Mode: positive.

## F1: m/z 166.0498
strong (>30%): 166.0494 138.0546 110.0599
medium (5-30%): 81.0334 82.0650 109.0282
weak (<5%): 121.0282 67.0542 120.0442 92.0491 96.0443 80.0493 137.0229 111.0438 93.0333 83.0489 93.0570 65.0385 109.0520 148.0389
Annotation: Ion formula C8H8NO3+; adduct and structure open. Confidence 0.99. It comes off at 52 s.
Peaks: 67.0542 C5H7+; 81.0334 C5H5O+; 82.0650 C5H8N+; 92.0491 C6H6N+; 96.0443 C5H6NO+; 109.0282 C6H5O2+; 110.0599 C6H8NO+; 120.0442 C7H6NO+; 121.0282 C7H5O2+; 138.0546 C7H8NO2+; 166.0494 C8H8NO3+ precursor

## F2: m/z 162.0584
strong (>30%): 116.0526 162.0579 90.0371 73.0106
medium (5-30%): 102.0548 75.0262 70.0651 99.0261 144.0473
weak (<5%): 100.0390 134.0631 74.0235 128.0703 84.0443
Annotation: Ion formula C6H12NO2S+; adduct and structure open. Confidence 0.99. It comes off at 63 s.
Peaks: 70.0651 C4H8N+; 73.0106 C3H5S+; 75.0262 C3H7S+; 90.0371 C3H8NS+; 99.0261 C5H7S+; 100.0390 C4H6NO2+; 102.0548 C4H8NO2+; 116.0526 C5H10NS+; 144.0473 C6H10NOS+; 162.0579 C6H12NO2S+ precursor
Ranked candidates for C6H11NO2S [M+H]+: 2-methyl-1,3-thiazinane-4-carboxylic acid, CC1NC(C(=O)O)CCS1: 0.07; 2-(ethenylamino)-4-sulfanylbutanoic acid, C=CNC(CCS)C(=O)O: 0.06; O=C1SCCC1NCCO (in silico): 0.05; other: 0.82

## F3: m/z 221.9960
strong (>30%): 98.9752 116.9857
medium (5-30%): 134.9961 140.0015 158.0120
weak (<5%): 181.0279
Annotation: No confident match or formula. It comes off at 68 s.

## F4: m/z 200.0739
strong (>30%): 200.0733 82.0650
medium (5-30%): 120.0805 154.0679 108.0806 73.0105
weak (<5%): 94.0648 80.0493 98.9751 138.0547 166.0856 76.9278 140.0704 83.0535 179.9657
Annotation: C9H14NO2S+; most likely C9H13NO2S as [M+H]+. No structure assigned. Confidence 0.91. It comes off at 80 s.
Peaks: 73.0105 C3H5S+; 80.0493 C5H6N+; 82.0650 C5H8N+; 94.0648 C6H8N+; 108.0806 C7H10N+; 120.0805 C8H10N+; 138.0547 C7H8NO2+; 154.0679 C8H12NS+; 166.0856 C9H12NO2+; 200.0733 C9H14NO2S+ precursor

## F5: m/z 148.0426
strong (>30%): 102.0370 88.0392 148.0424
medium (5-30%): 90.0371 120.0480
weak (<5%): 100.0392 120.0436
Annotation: Ion formula C5H10NO2S+; adduct and structure open. Confidence 1.00. It comes off at 87 s.
Peaks: 88.0392 C3H6NO2+; 90.0371 C3H8NS+; 102.0370 C4H8NS+; 120.0480 C4H10NOS+; 148.0424 C5H10NO2S+ precursor
Ranked candidates for C5H9NO2S [M+H]+: 1,3-thiazinane-4-carboxylic acid, O=C(O)C1CCSCN1: 0.09; O=C1SCCC1NCO (in silico): 0.03; thiomorpholine-3-carboxylic acid, O=C(O)C1CSCCN1: 0.03; other: 0.85

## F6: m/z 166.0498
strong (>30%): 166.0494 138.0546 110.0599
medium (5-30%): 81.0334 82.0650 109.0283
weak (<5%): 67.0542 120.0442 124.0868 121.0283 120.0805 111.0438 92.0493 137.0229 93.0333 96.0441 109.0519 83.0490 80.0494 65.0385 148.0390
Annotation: Ion formula C8H8NO3+; adduct and structure open. Confidence 0.99. It comes off at 88 s.
Peaks: 67.0542 C5H7+; 81.0334 C5H5O+; 82.0650 C5H8N+; 92.0493 C6H6N+; 93.0333 C6H5O+; 96.0441 C5H6NO+; 109.0283 C6H5O2+; 110.0599 C6H8NO+; 111.0438 C6H7O2+; 120.0442 C7H6NO+; 121.0283 C7H5O2+; 137.0229 C7H5O3+; 138.0546 C7H8NO2+; 166.0494 C8H8NO3+ precursor

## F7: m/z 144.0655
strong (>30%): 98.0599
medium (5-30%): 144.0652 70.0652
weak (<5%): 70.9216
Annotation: C6H10NO3+; most likely C6H9NO3 as [M+H]+. No structure assigned. Confidence 0.90. It comes off at 88 s.
Peaks: 70.0652 C4H8N+; 98.0599 C5H8NO+; 144.0652 C6H10NO3+ precursor

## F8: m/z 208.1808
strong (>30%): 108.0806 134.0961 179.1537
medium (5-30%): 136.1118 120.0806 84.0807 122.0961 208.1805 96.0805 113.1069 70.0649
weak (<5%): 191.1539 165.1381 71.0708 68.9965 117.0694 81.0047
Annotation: Ion formula C12H22N3+; adduct and structure open. Confidence 0.99. It comes off at 178 s.
Peaks: 70.0649 C4H8N+; 84.0807 C5H10N+; 96.0805 C6H10N+; 108.0806 C7H10N+; 113.1069 C6H13N2+; 120.0806 C8H10N+; 122.0961 C8H12N+; 134.0961 C9H12N+; 136.1118 C9H14N+; 179.1537 C11H19N2+; 191.1539 C12H19N2+; 208.1805 C12H22N3+ precursor

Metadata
MS platform: Thermo Fusion
Method: positive ion mode
Material: metabolite standards
Run type: standard
Study: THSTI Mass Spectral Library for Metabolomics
